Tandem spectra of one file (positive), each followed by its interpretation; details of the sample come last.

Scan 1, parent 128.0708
55.0551 47 C4H7+ (loss of C2H3NO2)
56.0504 3
57.0456 2
70.0659 3
72.0816 6 C4H10N+ (loss of C2O2)
74.0244 6 C2H4NO2+ (loss of C4H6)
82.0658 100 C5H8N+ (loss of CH2O2)
83.0611 8
84.0813 3
86.0607 7 C4H8NO+ (loss of C2H2O)
100.0762 6 C5H10NO+ (loss of CO)
110.0602 3
128.0709 19 C6H10NO2+ precursor
Assignment: Ion formula C6H10NO2+; adduct and structure open. Collision energy 27.5.

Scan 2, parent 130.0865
56.0504 4
84.0815 100 C5H10N+ (loss of CH2O2)
130.0865 11 C6H12NO2+ precursor
Assignment: C6H12NO2+; most likely C6H11NO2 as [M+H]+. No structure assigned. Class: Carboxylic acids and derivatives. Collision energy 27.5.
Chance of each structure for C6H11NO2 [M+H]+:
  Pipecolic acid, O=C(O)C1CCCCN1: 0.30
  2-(aziridin-1-yl)butanoic acid, CCC(C(=O)O)N1CC1: 0.04
  something else: 0.66

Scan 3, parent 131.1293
60.0565 28
72.0816 100 C4H10N+ from *CCCCN
97.0766 7
114.1030 15 C5H12N3+ (loss of NH3)
131.1293 3 C5H15N4+ precursor
Assignment: Agmatine, N=C(N)NCCCCN; C5H14N4, [M+H]+. No standard was run. Class: Organonitrogen compounds. Collision energy 27.5.
Chance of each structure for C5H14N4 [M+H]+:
  Agmatine, N=C(N)NCCCCN: 0.95
  something else: 0.05

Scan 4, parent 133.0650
53.0395 3
55.0188 3
55.0552 2
79.0550 16 C6H7+ (loss of C3H2O)
91.0549 18 C7H7+ (loss of C2H2O)
93.0705 4
95.0498 3
103.0547 10 C8H7+ (loss of CH2O)
105.0704 100 C8H9+ (loss of CO)
115.0547 8 C9H7+ (loss of H2O)
117.0702 5
118.0417 4
118.0783 5
131.0858 6
133.0651 49 C9H9O+ precursor
Assignment: C9H9O+; most likely C9H8O as [M+H]+. No structure assigned. Collision energy 27.5.
Chance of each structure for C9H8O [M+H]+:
  6-methyl-1-benzofuran, Cc1ccc2ccoc2c1: 0.04
  4-Methylbenzofuran, Cc1cccc2occc12: 0.03
  5-methyl-1-benzofuran, Cc1ccc2occc2c1: 0.03
  something else: 0.90

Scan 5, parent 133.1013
53.0394 3
55.0551 2
79.0550 16 C6H7+ (loss of C4H6)
91.0548 26 C7H7+ (loss of C3H6)
93.0704 8 C7H9+ (loss of C3H4)
95.0499 3
103.0549 9 C8H7+ (loss of C2H6)
105.0704 81 C8H9+ (loss of C2H4)
106.0737 2
107.0859 2
115.0546 9
117.0703 9 C9H9+ (loss of CH4)
118.0782 10 C9H10+•
131.0857 8
133.1014 100 C10H13+ precursor
Assignment: Ion formula C10H13+; adduct and structure open. Class: Benzene and substituted derivatives. Collision energy 27.5.

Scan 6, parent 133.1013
53.0395 2
55.0551 2
79.0550 10 C6H7+ (loss of C4H6)
91.0548 23 C7H7+ (loss of C3H6)
93.0705 6 C7H9+ (loss of C3H4)
95.0497 1
103.0547 5 C8H7+ (loss of C2H6)
105.0704 60 C8H9+ (loss of C2H4)
107.0861 2
115.0546 8
116.0626 1
117.0703 10 C9H9+ (loss of CH4)
118.0781 10 C9H10+•
131.0858 8
133.1013 100 C10H13+ precursor
Assignment: Ion formula C10H13+; adduct and structure open. Class: Benzene and substituted derivatives. Collision energy 27.5.

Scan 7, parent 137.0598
65.0395 9 C5H5+ (loss of C3H4O2)
91.0549 100 C7H7+ (loss of CH2O2)
94.0656 2
109.0655 2
119.0495 33 C8H7O+ (loss of H2O)
137.0598 25 C8H9O2+ precursor
Assignment: C8H9O2+; most likely C8H8O2 as [M+H]+. No structure assigned. Collision energy 27.5.
Chance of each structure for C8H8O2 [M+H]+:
  3,4-Dihydroxystyrene, C=Cc1ccc(O)c(O)c1: 0.16
  2-hydroxy-3-methylcyclohepta-2,4,6-trien-1-one, Cc1ccccc(=O)c1O: 0.04
  2'-Hydroxyacetophenone, CC(=O)c1ccccc1O: 0.03
  Phenylacetic acid, O=C(O)Cc1ccccc1: 0.03
  something else: 0.74

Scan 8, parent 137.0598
65.0394 8 C5H5+ (loss of C3H4O2)
81.0706 2
91.0548 100 C7H7+ (loss of CH2O2)
92.0584 2
109.0651 2
119.0495 32 C8H7O+ (loss of H2O)
121.0651 7
137.0593 24 C8H9O2+ precursor
Assignment: C8H9O2+; most likely C8H8O2 as [M+H]+. No structure assigned. Collision energy 27.5.
Chance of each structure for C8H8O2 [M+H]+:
  3,4-Dihydroxystyrene, C=Cc1ccc(O)c(O)c1: 0.16
  2-hydroxy-3-methylcyclohepta-2,4,6-trien-1-one, Cc1ccccc(=O)c1O: 0.04
  2'-Hydroxyacetophenone, CC(=O)c1ccccc1O: 0.03
  Phenylacetic acid, O=C(O)Cc1ccccc1: 0.03
  something else: 0.74

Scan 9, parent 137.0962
65.0393 5 C5H5+ (loss of C4H8O)
66.0473 6
67.0551 31 C5H7+ (loss of C4H6O)
79.0550 11 C6H7+ (loss of C3H6O)
81.0706 21 C6H9+ (loss of C3H4O)
91.0549 67 C7H7+ (loss of C2H6O)
93.0705 9 C7H9+ (loss of C2H4O)
94.0419 39 C6H6O+•
95.0861 14 C7H11+ (loss of C2H2O)
107.0496 24 C7H7O+ (loss of C2H6)
109.0655 6 C7H9O+ (loss of C2H4)
109.1016 37 C8H13+ (loss of CO)
119.0495 15
119.0859 17 C9H11+ (loss of H2O)
121.0651 15 C8H9O+ (loss of CH4)
122.0366 54
122.0729 100 C8H10O+•
137.0962 86 C9H13O+ precursor
Assignment: C9H13O+; most likely C9H12O as [M+H]+. No structure assigned. Collision energy 27.5.
Chance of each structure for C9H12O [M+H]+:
  Mesitol, Cc1cc(C)c(O)c(C)c1: 0.40
  2,4,4-trimethylcyclohexa-2,5-dien-1-one, CC1=CC(C)(C)C=CC1=O: 0.20
  2,3,6-Trimethylphenol, Cc1ccc(C)c(O)c1C: 0.06
  3,4,5-trimethylphenol, Cc1cc(O)cc(C)c1C: 0.05
  2,3,5-trimethylphenol, Cc1cc(C)c(C)c(O)c1: 0.04
  something else: 0.25

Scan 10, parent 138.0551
53.0031 2 C3HO+ (loss of C4H7NO)
65.0394 3 C5H5+ (loss of C2H3NO2)
67.0551 1 C5H7+ (loss of C2HNO2)
78.0346 10 C5H4N+ (loss of C2H4O2)
79.0422 2
80.0502 1 C5H6N+ (loss of C2H2O2)
92.0502 1 C6H6N+ (loss of CH2O2)
92.0581 1
93.0702 1
94.0657 2 C6H8N+ (loss of CO2)
96.0450 18 C5H6NO+ (loss of C2H2O)
108.0449 5 C6H6NO+ (loss of CH2O)
110.0604 2 C6H8NO+ (loss of CO)
111.0442 1 C6H7O2+ (loss of HCN)
121.0288 2 C7H5O2+ (loss of NH3)
121.0652 3
124.0397 4 C6H6NO2+ (loss of CH2)
138.0551 100 C7H8NO2+ precursor
Assignment: Ion formula C7H8NO2+; adduct and structure open. Class: Pyridines and derivatives. Collision energy 27.5.

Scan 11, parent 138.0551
65.0396 1 C5H5+ (loss of C2H3NO2)
67.0552 1 C5H7+ (loss of C2HNO2)
78.0345 1 C5H4N+ (loss of C2H4O2)
92.0501 12 C6H6N+ (loss of CH2O2)
93.0579 1
94.0658 22 C6H8N+ (loss of CO2)
96.0450 3 C5H6NO+ (loss of C2H2O)
110.0605 10 C6H8NO+ (loss of CO)
138.0552 100 C7H8NO2+ precursor
Assignment: Ion formula C7H8NO2+; adduct and structure open. Class: Pyridines and derivatives. Collision energy 27.5.

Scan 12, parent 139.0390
53.0031 18 C3HO+ (loss of C4H6O2)
53.0393 1
55.0186 2 C3H3O+ (loss of C4H4O2)
55.0551 1
65.0394 18 C5H5+ (loss of C2H2O3)
68.9978 2 C3HO2+ (loss of C4H6O)
69.0342 1 C4H5O+ (loss of C3H2O2)
83.0497 2 C5H7O+ (loss of C2O2)
93.0342 3 C6H5O+ (loss of CH2O2)
98.9845 1
111.0444 8 C6H7O2+ (loss of CO)
121.0287 16 C7H5O2+ (loss of H2O)
139.0391 100 C7H7O3+ precursor
Assignment: C7H7O3+; most likely C7H6O3 as [M+H]+. No structure assigned. Collision energy 27.5.
Chance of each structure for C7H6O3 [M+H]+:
  O=c1ccc(O)ccc1O (in silico): 0.11
  2,4-Dihydroxybenzaldehyde, O=Cc1ccc(O)cc1O: 0.07
  3,6-dihydroxycyclohepta-2,4,6-trien-1-one, O=c1cc(O)ccc(O)c1: 0.06
  4,6-dihydrofuro[3,2-c]pyran-2-one, O=C1C=C2COCC=C2O1: 0.06
  something else: 0.70

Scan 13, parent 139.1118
55.0551 4 C4H7+ (loss of C5H8O)
57.0707 4
59.0500 3
65.0394 5
69.0343 100 C4H5O+ (loss of C5H10)
69.0707 4
79.0549 4 C6H7+ (loss of C3H8O)
83.0499 10 C5H7O+ (loss of C4H8)
93.0342 3
93.0705 10 C7H9+ (loss of C2H6O)
95.0498 4
95.0861 5 C7H11+ (loss of C2H4O)
97.0654 12 C6H9O+ (loss of C3H6)
98.9847 3
105.0703 4 C8H9+ (loss of CH6O)
111.0444 6
121.1014 11 C9H13+ (loss of H2O)
139.1118 41 C9H15O+ precursor
Assignment: [M+H]+ of Isophorone (C9H14O); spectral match. CC1=CC(=O)CC(C)(C)C1. Compound class: Organooxygen compounds. Collision energy 27.5.

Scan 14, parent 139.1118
55.0552 4 C4H7+ (loss of C5H8O)
57.0708 4
59.0500 3
65.0394 4
69.0343 100 C4H5O+ (loss of C5H10)
69.0707 3
69.8947 3
79.0550 3 C6H7+ (loss of C3H8O)
83.0498 12 C5H7O+ (loss of C4H8)
93.0705 11 C7H9+ (loss of C2H6O)
95.0497 4
95.0861 5 C7H11+ (loss of C2H4O)
97.0653 13 C6H9O+ (loss of C3H6)
98.9760 3
105.0704 4 C8H9+ (loss of CH6O)
111.0444 7
121.1015 9 C9H13+ (loss of H2O)
139.1118 41 C9H15O+ precursor
Assignment: Neutral formula C9H14O ([M+H]+); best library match Isophorone, SMILES CC1=CC(=O)CC(C)(C)C1. Regioisomers cannot be ruled out by MS2. Class: Organic oxygen compounds > Organooxygen compounds. Collision energy 27.5.

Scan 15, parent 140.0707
53.0395 27 C4H5+ (loss of C3H5NO2)
56.9656 6
65.0395 6 C5H5+ (loss of C2H5NO2)
67.0551 42 C5H7+ (loss of C2H3NO2)
69.0708 9 C5H9+ (loss of C2HNO2)
77.0393 7 C6H5+ (loss of CH5NO2)
81.0342 5 C5H5O+ (loss of C2H5NO)
84.0816 9 C5H10N+ (loss of C2O2)
93.0580 16 C6H7N+•
94.0657 55 C6H8N+ (loss of CH2O2)
95.0497 35 C6H7O+ (loss of CH3NO)
98.9759 29
105.0452 12
112.0397 5 C5H6NO2+ (loss of C2H4)
112.0761 17 C6H10NO+ (loss of CO)
116.9861 13
122.0604 100 C7H8NO+ (loss of H2O)
140.0707 52 C7H10NO2+ precursor
Assignment: Ion formula C7H10NO2+; adduct and structure open. Collision energy 27.5.

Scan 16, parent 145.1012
53.0395 9 C4H5+ (loss of C7H8)
62.9299 17
67.0551 9 C5H7+ (loss of C6H6)
71.0500 24
82.0658 25
85.0291 16
91.0549 30 C7H7+ (loss of C4H6)
99.0446 56
100.0762 13
105.0704 72 C8H9+ (loss of C3H4)
115.0546 17 C9H7+ (loss of C2H6)
117.0703 71 C9H9+ (loss of C2H4)
121.9665 21
127.0391 11
129.0703 14 C10H9+ (loss of CH4)
130.0780 47 C10H10+•
143.0854 10
145.1013 100 C11H13+ precursor
Assignment: Ion formula C11H13+; adduct and structure open. Collision energy 27.5.

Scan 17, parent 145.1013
53.0395 8 C4H5+ (loss of C7H8)
55.0552 11 C4H7+ (loss of C7H6)
62.9300 15
71.0500 19
81.0344 8
82.0658 39
91.0548 30 C7H7+ (loss of C4H6)
99.0446 46
100.0761 18
105.0704 75 C8H9+ (loss of C3H4)
115.0547 19 C9H7+ (loss of C2H6)
117.0703 71 C9H9+ (loss of C2H4)
121.9665 23
127.0392 8
129.0702 11 C10H9+ (loss of CH4)
130.0779 45 C10H10+•
143.0860 10
145.1013 100 C11H13+ precursor
Assignment: Ion formula C11H13+; adduct and structure open. Collision energy 27.5.

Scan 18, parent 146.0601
55.0552 7
82.0658 16
91.0549 25 C7H7+ (loss of C2HNO)
100.0762 9
117.0577 5
118.0655 100 C8H8N+ (loss of CO)
128.0496 2
128.0705 3
146.0603 12 C9H8NO+ precursor
Assignment: Ion formula C9H8NO+; adduct and structure open. Collision energy 27.5.

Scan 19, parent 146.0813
55.0551 33 C4H7+ (loss of C2H5NO3)
56.0504 5 C3H6N+ (loss of C3H6O3)
74.0245 8 C2H4NO2+ (loss of C4H8O)
82.0658 100 C5H8N+ (loss of CH2O2 + H2O)
86.0608 2
87.0446 3
100.0762 47 C5H10NO+ (loss of CH2O2)
128.0708 14 C6H10NO2+ (loss of H2O)
146.0814 21 C6H12NO3+ precursor
Assignment: C6H12NO3+; most likely C6H11NO3 as [M+H]+. No structure assigned. Class: Carboxylic acids and derivatives. Collision energy 27.5.
Chance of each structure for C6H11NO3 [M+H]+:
  O=C(O)C1CC(O)CCN1: 0.18
  O=C(O)C1CCC(O)CN1: 0.10
  something else: 0.72

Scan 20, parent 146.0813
55.0552 30 C4H7+ (loss of C2H5NO3)
56.0504 5 C3H6N+ (loss of C3H6O3)
74.0245 7 C2H4NO2+ (loss of C4H8O)
82.0659 100 C5H8N+ (loss of CH2O2 + H2O)
87.0449 3
100.0762 43 C5H10NO+ (loss of CH2O2)
128.0708 18 C6H10NO2+ (loss of H2O)
146.0814 22 C6H12NO3+ precursor
Assignment: C6H12NO3+; most likely C6H11NO3 as [M+H]+. No structure assigned. Class: Carboxylic acids and derivatives. Collision energy 27.5.
Chance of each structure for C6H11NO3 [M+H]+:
  O=C(O)C1CC(O)CCN1: 0.18
  O=C(O)C1CCC(O)CN1: 0.10
  something else: 0.72

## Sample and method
Study organism: Calliandra haematocephala
Acquired on: Q Exactive
Project: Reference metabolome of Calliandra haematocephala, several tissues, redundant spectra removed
